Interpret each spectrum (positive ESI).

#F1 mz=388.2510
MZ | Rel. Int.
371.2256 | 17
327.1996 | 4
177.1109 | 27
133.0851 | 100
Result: C16H34O9, seen as [M+NH4]+; assigned to Octaethylene glycol, OCCOCCOCCOCCOCCOCCOCCOCCO. Likely class: Organooxygen compounds. Observed at 3.1 min.
Chance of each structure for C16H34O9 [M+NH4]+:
  Octaethylene glycol, OCCOCCOCCOCCOCCOCCOCCOCCO 0.92
  other 0.08
Annotated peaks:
  371.2256 = C16H35O9+
  327.1996 = C14H31O8+ (piece *OCCOCCOCCOCCOCCOCCOCCO)
  177.1109 = C8H17O4+ (piece *CCOCCOCCOCCO)
  133.0851 = C6H13O3+ (piece *CCOCCOCCO)

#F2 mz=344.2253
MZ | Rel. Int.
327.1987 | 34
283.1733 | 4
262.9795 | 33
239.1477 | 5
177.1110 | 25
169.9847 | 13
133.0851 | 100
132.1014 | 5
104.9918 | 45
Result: C14H30O8, seen as [M+NH4]+; assigned to heptaethylene glycol, OCCOCCOCCOCCOCCOCCOCCO. Likely class: Organooxygen compounds. Observed at 3.1 min.
Chance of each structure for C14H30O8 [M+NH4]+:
  heptaethylene glycol, OCCOCCOCCOCCOCCOCCOCCO 0.92
  other 0.08
Annotated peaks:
  327.1987 = C14H31O8+
  283.1733 = C12H27O7+ (piece *OCCOCCOCCOCCOCCOCCO)
  239.1477 = C10H23O6+ (piece *OCCOCCOCCOCCOCCO)
  177.1110 = C8H17O4+ (piece *CCOCCOCCOCCO)
  133.0851 = C6H13O3+ (piece *CCOCCOCCO)

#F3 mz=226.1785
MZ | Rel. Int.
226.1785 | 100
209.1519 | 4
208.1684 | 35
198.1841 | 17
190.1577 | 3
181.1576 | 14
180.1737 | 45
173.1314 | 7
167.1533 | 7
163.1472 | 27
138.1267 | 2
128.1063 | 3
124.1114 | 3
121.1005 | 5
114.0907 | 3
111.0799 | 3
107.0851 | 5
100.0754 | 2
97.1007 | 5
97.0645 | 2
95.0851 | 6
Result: Composition C13H24NO2+; not identified further. Observed at 3.9 min.
Annotated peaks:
  226.1785 = precursor
  209.1519 = C13H21O2+
  208.1684 = C13H22NO+
  198.1841 = C12H24NO+
  190.1577 = C13H20N+
  181.1576 = C12H21O+
  180.1737 = C12H22N+
  173.1314 = C13H17+
  163.1472 = C12H19+
  138.1267 = C9H16N+
  128.1063 = C7H14NO+
  124.1114 = C8H14N+
  121.1005 = C9H13+
  114.0907 = C6H12NO+
  111.0799 = C7H11O+
  107.0851 = C8H11+
  100.0754 = C5H10NO+
  97.1007 = C7H13+
  97.0645 = C6H9O+
  95.0851 = C7H11+

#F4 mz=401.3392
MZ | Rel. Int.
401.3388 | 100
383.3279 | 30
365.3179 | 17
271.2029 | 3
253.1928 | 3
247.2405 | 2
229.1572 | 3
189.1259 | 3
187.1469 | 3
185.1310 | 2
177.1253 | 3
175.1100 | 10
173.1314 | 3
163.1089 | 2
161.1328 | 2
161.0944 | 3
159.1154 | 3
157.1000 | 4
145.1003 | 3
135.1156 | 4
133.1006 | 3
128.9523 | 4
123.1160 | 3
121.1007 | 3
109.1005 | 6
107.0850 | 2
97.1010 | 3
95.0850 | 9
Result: C27H45O2+; most likely C27H44O2 as [M+H]+. No structure assigned. Likely class: Steroids and steroid derivatives. Observed at 5.0 min.
Chance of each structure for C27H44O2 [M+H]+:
  CC(C)CCCC(C)C1CCC2C3CC(O)C4=CC(=O)CCC4(C)C3CCC12C 0.15
  CC(C)CCCC(C)C1CCC2C3CCC45OC4C(=O)CCC5(C)C3CCC12C 0.08
  CC(C)CCCC(C)C1CCC2C3C(O)CC4=CCC(=O)CC4(C)C3CCC12C 0.07
  other 0.70
Annotated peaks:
  401.3388 = precursor
  383.3279 = C27H43O+
  365.3179 = C27H41+
  271.2029 = C19H27O+
  247.2405 = C18H31+
  229.1572 = C16H21O+
  189.1259 = C13H17O+
  187.1469 = C14H19+
  185.1310 = C14H17+
  175.1100 = C12H15O+
  173.1314 = C13H17+
  161.0944 = C11H13O+
  159.1154 = C12H15+
  157.1000 = C12H13+
  145.1003 = C11H13+
  135.1156 = C10H15+
  133.1006 = C10H13+
  123.1160 = C9H15+
  121.1007 = C9H13+
  109.1005 = C8H13+
  107.0850 = C8H11+
  97.1010 = C7H13+
  95.0850 = C7H11+

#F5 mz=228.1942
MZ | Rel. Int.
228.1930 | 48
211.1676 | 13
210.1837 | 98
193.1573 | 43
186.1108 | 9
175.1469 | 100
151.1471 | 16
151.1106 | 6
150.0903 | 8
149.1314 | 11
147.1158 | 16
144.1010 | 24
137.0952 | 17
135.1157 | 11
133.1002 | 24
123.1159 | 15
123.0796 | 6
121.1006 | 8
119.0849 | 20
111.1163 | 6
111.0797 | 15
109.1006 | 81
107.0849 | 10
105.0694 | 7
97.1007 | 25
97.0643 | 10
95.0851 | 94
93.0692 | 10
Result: Composition C13H26NO2+; not identified further. Likely class: Fatty Acyls. Observed at 5.8 min.
Annotated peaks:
  228.1930 = precursor
  211.1676 = C13H23O2+
  210.1837 = C13H24NO+
  193.1573 = C13H21O+
  175.1469 = C13H19+
  151.1471 = C11H19+
  151.1106 = C10H15O+
  149.1314 = C11H17+
  147.1158 = C11H15+
  144.1010 = C7H14NO2+
  135.1157 = C10H15+
  133.1002 = C10H13+
  123.1159 = C9H15+
  123.0796 = C8H11O+
  121.1006 = C9H13+
  119.0849 = C9H11+
  111.1163 = C8H15+
  111.0797 = C7H11O+
  109.1006 = C8H13+
  107.0849 = C8H11+
  105.0694 = C8H9+
  97.1007 = C7H13+
  97.0643 = C6H9O+
  95.0851 = C7H11+
  93.0692 = C7H9+

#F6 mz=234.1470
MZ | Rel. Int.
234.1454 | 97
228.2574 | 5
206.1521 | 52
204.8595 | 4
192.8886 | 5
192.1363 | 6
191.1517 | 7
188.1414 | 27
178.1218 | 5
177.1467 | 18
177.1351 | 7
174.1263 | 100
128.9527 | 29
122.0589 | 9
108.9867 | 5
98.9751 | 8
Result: Composition C14H20NO2+; not identified further. Observed at 7.5 min.
Annotated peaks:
  234.1454 = precursor
  206.1521 = C13H20NO+
  192.1363 = C12H18NO+
  188.1414 = C13H18N+
  178.1218 = C11H16NO+
  174.1263 = C12H16N+
  122.0589 = C7H8NO+

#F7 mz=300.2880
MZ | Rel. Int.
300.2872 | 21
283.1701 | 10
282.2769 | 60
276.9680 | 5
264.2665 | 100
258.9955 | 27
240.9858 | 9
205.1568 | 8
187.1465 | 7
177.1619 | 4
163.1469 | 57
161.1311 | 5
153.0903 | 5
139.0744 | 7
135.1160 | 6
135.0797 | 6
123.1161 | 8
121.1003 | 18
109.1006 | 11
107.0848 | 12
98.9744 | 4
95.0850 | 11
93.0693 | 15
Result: C18H38NO2+; most likely C18H37NO2 as [M+H]+. No structure assigned. Observed at 7.9 min.
Annotated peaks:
  300.2872 = precursor
  282.2769 = C18H36NO+
  264.2665 = C18H34N+
  163.1469 = C12H19+
  161.1311 = C12H17+
  135.1160 = C10H15+
  123.1161 = C9H15+
  121.1003 = C9H13+
  109.1006 = C8H13+
  107.0848 = C8H11+
  95.0850 = C7H11+
  93.0693 = C7H9+

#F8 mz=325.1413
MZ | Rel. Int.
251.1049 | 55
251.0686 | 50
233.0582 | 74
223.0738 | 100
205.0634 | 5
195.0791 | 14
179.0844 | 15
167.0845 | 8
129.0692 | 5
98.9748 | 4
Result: C20H21O4+; most likely C20H20O4 as [M+H]+. No structure assigned. Observed at 10.5 min.
Chance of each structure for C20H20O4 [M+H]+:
  diethyl (E)-2,3-diphenylbut-2-enedioate, CCOC(=O)C(=C(C(=O)OCC)c1ccccc1)c1ccccc1 0.18
  other 0.82
Annotated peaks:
  251.1049 = C17H15O2+
  251.0686 = C16H11O3+
  223.0738 = C15H11O2+
  205.0634 = C15H9O+
  195.0791 = C14H11O+
  179.0844 = C14H11+
  167.0845 = C13H11+
  129.0692 = C10H9+

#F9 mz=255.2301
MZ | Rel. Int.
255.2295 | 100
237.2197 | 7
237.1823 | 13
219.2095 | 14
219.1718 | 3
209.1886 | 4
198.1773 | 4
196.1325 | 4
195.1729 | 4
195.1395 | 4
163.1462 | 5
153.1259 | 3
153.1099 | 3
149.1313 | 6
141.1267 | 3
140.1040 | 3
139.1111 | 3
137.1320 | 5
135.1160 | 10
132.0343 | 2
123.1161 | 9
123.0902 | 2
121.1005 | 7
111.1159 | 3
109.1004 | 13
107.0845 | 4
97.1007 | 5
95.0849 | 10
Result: Composition C16H31O2+; not identified further. Observed at 10.7 min.
Annotated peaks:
  255.2295 = precursor
  237.2197 = C16H29O+
  219.2095 = C16H27+
  209.1886 = C14H25O+
  195.1729 = C13H23O+
  153.1259 = C10H17O+
  141.1267 = C9H17O+
  139.1111 = C9H15O+
  137.1320 = C10H17+
  135.1160 = C10H15+
  123.1161 = C9H15+
  121.1005 = C9H13+
  111.1159 = C8H15+
  109.1004 = C8H13+
  107.0845 = C8H11+
  97.1007 = C7H13+
  95.0849 = C7H11+

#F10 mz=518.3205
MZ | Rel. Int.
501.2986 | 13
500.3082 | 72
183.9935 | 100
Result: Ion C26H49NO7P+; neutral C26H48NO7P, RDBE 4; structure open. Observed at 12.6 min.
Annotated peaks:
  500.3082 = C26H47NO6P+

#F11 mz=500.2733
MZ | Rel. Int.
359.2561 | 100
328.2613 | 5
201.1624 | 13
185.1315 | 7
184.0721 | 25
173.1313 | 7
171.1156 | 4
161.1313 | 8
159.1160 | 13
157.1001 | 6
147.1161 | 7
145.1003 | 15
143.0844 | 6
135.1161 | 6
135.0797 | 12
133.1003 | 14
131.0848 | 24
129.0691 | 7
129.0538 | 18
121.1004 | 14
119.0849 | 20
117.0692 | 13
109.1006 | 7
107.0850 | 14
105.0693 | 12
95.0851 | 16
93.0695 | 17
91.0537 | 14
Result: Composition C25H43NO7P+; not identified further. Likely class: Glycerophospholipids. Observed at 12.7 min.
Annotated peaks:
  359.2561 = C23H35O3+
  328.2613 = C22H34NO+
  201.1624 = C15H21+
  185.1315 = C14H17+
  184.0721 = C5H15NO4P+
  173.1313 = C13H17+
  171.1156 = C13H15+
  161.1313 = C12H17+
  159.1160 = C12H15+
  157.1001 = C12H13+
  147.1161 = C11H15+
  145.1003 = C11H13+
  143.0844 = C11H11+
  135.1161 = C10H15+
  135.0797 = C9H11O+
  133.1003 = C10H13+
  131.0848 = C10H11+
  129.0691 = C10H9+
  129.0538 = C6H9O3+
  121.1004 = C9H13+
  119.0849 = C9H11+
  117.0692 = C9H9+
  109.1006 = C8H13+
  107.0850 = C8H11+
  105.0693 = C8H9+
  95.0851 = C7H11+
  93.0695 = C7H9+
  91.0537 = C7H7+

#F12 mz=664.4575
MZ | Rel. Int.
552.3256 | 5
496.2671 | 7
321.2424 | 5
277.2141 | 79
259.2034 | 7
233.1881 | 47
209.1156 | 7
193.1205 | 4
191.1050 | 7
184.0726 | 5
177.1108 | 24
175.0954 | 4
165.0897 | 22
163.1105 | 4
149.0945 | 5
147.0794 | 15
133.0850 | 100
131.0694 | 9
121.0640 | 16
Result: C34H66NO11+; most likely C34H62O11 as [M+NH4]+. No structure assigned. Likely class: Benzene and substituted derivatives. Observed at 12.7 min.
Chance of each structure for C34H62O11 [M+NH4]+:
  Oxtoxynol-10, CC(C)(C)CC(C)(C)c1ccc(OCCOCCOCCOCCOCCOCCOCCOCCOCCOCCO)cc1 0.47
  CCCCCCCCc1ccc(OCCOCCOCCOCCOCCOCCOCCOCCOCCOCCO)cc1 0.09
  CCCCCC(C)(C)c1ccc(OCCOCCOCCOCCOCCOCCOCCOCCOCCOCCO)cc1 0.03
  other 0.41
Annotated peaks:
  277.2141 = C18H29O2+
  259.2034 = C18H27O+
  233.1881 = C16H25O+
  209.1156 = C12H17O3+
  193.1205 = C12H17O2+
  191.1050 = C12H15O2+
  177.1108 = C8H17O4+
  175.0954 = C8H15O4+
  165.0897 = C10H13O2+
  163.1105 = C11H15O+
  149.0945 = C10H13O+
  147.0794 = C10H11O+
  133.0850 = C6H13O3+
  131.0694 = C6H11O3+
  121.0640 = C8H9O+

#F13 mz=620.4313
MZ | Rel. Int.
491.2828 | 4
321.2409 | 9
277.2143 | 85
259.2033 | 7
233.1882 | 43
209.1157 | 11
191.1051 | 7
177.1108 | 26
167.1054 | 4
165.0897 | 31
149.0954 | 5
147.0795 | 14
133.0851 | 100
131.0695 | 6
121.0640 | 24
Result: C32H62NO10+; most likely C32H58O10 as [M+NH4]+. No structure assigned. Likely class: Benzene and substituted derivatives. Observed at 12.9 min.
Chance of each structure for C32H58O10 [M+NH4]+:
  Igepal CA, CC(C)(C)CC(C)(C)c1ccc(OCCOCCOCCOCCOCCOCCOCCOCCOCCO)cc1 0.44
  CCCCCCCCc1ccc(OCCOCCOCCOCCOCCOCCOCCOCCOCCO)cc1 0.14
  other 0.42
Annotated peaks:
  491.2828 = C24H43O10+
  321.2409 = C20H33O3+
  277.2143 = C18H29O2+
  259.2033 = C18H27O+
  233.1882 = C16H25O+
  209.1157 = C12H17O3+
  191.1051 = C12H15O2+
  177.1108 = C8H17O4+
  167.1054 = C10H15O2+
  165.0897 = C10H13O2+
  149.0954 = C10H13O+
  147.0795 = C10H11O+
  133.0851 = C6H13O3+
  131.0695 = C6H11O3+
  121.0640 = C8H9O+

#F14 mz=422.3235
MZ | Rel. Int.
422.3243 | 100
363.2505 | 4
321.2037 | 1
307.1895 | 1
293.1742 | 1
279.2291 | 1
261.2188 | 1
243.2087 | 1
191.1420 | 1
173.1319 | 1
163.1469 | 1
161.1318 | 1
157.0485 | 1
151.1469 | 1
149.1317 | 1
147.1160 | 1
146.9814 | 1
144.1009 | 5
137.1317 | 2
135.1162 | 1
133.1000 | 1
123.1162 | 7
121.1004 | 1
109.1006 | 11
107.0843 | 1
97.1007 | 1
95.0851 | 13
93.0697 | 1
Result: Composition C25H44NO4+; not identified further. Likely class: Fatty Acyls. Observed at 13.1 min.
Annotated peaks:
  422.3243 = precursor
  363.2505 = C22H35O4+
  321.2037 = C19H29O4+
  307.1895 = C18H27O4+
  293.1742 = C17H25O4+
  279.2291 = C18H31O2+
  261.2188 = C18H29O+
  243.2087 = C18H27+
  191.1420 = C13H19O+
  173.1319 = C13H17+
  163.1469 = C12H19+
  161.1318 = C12H17+
  157.0485 = C7H9O4+
  151.1469 = C11H19+
  149.1317 = C11H17+
  147.1160 = C11H15+
  144.1009 = C7H14NO2+
  137.1317 = C10H17+
  135.1162 = C10H15+
  133.1000 = C10H13+
  123.1162 = C9H15+
  121.1004 = C9H13+
  109.1006 = C8H13+
  107.0843 = C8H11+
  97.1007 = C7H13+
  95.0851 = C7H11+
  93.0697 = C7H9+

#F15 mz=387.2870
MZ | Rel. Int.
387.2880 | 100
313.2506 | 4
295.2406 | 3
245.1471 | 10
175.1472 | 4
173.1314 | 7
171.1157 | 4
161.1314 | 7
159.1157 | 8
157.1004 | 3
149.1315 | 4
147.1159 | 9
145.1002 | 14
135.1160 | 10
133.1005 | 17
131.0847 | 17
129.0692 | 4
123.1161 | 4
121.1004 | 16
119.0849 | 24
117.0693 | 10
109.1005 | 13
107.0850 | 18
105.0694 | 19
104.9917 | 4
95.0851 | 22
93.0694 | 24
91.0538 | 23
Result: Composition C25H39O3+; not identified further. Observed at 13.2 min.
Annotated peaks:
  387.2880 = precursor
  313.2506 = C22H33O+
  295.2406 = C22H31+
  175.1472 = C13H19+
  173.1314 = C13H17+
  171.1157 = C13H15+
  161.1314 = C12H17+
  159.1157 = C12H15+
  157.1004 = C12H13+
  149.1315 = C11H17+
  147.1159 = C11H15+
  145.1002 = C11H13+
  135.1160 = C10H15+
  133.1005 = C10H13+
  131.0847 = C10H11+
  129.0692 = C10H9+
  123.1161 = C9H15+
  121.1004 = C9H13+
  119.0849 = C9H11+
  117.0693 = C9H9+
  109.1005 = C8H13+
  107.0850 = C8H11+
  105.0694 = C8H9+
  95.0851 = C7H11+
  93.0694 = C7H9+
  91.0538 = C7H7+

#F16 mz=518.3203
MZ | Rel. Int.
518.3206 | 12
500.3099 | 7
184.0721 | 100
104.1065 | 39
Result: LPC 18:3, C26H48NO7P, [M+H]+; lysophosphatidylcholine by its class-specific fragments. Observed at 13.6 min.
Annotated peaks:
  518.3206 = precursor
  500.3099 = C26H47NO6P+
  184.0721 = C5H15NO4P+
  104.1065 = C5H14NO+

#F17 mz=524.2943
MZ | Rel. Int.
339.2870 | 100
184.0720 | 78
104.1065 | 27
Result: Lipid LPS 18:1 (C24H46NO9P, [M+H]+); chains and positions are not fixed. Observed at 14.5 min.
Annotated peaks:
  339.2870 = C21H39O3+
  184.0720 = C5H15NO4P+
  104.1065 = C5H14NO+

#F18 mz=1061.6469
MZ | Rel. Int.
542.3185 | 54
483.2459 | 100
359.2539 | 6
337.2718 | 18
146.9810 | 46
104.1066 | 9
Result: Composition C52H100N2NaO14P2+; not identified further. Likely class: Glycerophospholipids. Observed at 15.4 min.
Annotated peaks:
  146.9810 = C2H5NaO4P+
  104.1066 = C5H14NO+

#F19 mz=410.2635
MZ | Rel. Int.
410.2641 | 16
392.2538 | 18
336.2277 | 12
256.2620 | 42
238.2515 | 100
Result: Lipid LPE O-14:1 (C19H40NO6P, [M+H]+); chains and positions are not fixed. Observed at 16.0 min.
Annotated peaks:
  410.2641 = precursor
  392.2538 = C19H39NO5P+
  336.2277 = C16H35NO4P+
  256.2620 = C16H34NO+
  238.2515 = C16H32N+

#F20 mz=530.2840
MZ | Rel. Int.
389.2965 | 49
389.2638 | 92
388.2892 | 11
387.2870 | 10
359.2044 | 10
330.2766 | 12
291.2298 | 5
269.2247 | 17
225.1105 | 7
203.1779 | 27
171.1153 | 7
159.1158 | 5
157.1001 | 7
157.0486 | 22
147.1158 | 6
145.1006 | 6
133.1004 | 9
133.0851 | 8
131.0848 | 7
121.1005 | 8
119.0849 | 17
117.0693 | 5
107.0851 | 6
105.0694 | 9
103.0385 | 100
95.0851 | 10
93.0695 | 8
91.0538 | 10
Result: C26H45NO8P+; most likely C26H44NO8P as [M+H]+. No structure assigned. Likely class: Glycerophospholipids. Observed at 16.3 min.
Chance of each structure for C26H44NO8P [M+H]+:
  CCCCCC=CCC=CCC=CCC=CCCCC(=O)OCC(COP(=O)(O)OCCN)OC=O (in silico) 0.07
  CCCCCC=CCC=CCC=CCC=CCCCC(=O)OC(COC=O)COP(=O)(O)OCCN (in silico) 0.06
  other 0.87
Annotated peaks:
  387.2870 = C25H39O3+
  330.2766 = C22H36NO+
  291.2298 = C19H31O2+
  269.2247 = C20H29+
  225.1105 = C12H17O4+
  203.1779 = C15H23+
  171.1153 = C13H15+
  159.1158 = C12H15+
  157.1001 = C12H13+
  157.0486 = C7H9O4+
  147.1158 = C11H15+
  145.1006 = C11H13+
  133.1004 = C10H13+
  133.0851 = C6H13O3+
  131.0848 = C10H11+
  121.1005 = C9H13+
  119.0849 = C9H11+
  117.0693 = C9H9+
  107.0851 = C8H11+
  105.0694 = C8H9+
  103.0385 = C4H7O3+
  95.0851 = C7H11+
  93.0695 = C7H9+
  91.0538 = C7H7+

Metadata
Organism or sample type: Mus musculus
Method: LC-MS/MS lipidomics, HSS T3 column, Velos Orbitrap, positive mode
Material: lung
Strain: C57BL/6J
Title: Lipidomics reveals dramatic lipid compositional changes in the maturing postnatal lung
